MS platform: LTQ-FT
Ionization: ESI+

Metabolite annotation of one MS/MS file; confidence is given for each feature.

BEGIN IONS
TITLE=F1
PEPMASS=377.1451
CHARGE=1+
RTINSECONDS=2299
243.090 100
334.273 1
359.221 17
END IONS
[M+H]+ of C17H20N4O6: Riboflavin, Cc1cc2nc3c(=O)[nH]c(=O)nc-3n(CC(O)C(O)C(O)CO)c2cc1C. Confidence 0.96.
Chance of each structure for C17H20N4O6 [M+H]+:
Riboflavin, Cc1cc2nc3c(=O)[nH]c(=O)nc-3n(CC(O)C(O)C(O)CO)c2cc1C (0.96)
other (0.04)

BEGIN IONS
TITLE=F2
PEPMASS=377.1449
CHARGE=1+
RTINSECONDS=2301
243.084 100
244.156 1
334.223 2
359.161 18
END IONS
[M+H]+ of C17H20N4O6: Riboflavin, Cc1cc2nc3c(=O)[nH]c(=O)nc-3n(CC(O)C(O)C(O)CO)c2cc1C. Confidence 0.96.
Chance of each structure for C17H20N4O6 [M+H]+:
Riboflavin, Cc1cc2nc3c(=O)[nH]c(=O)nc-3n(CC(O)C(O)C(O)CO)c2cc1C (0.96)
other (0.04)
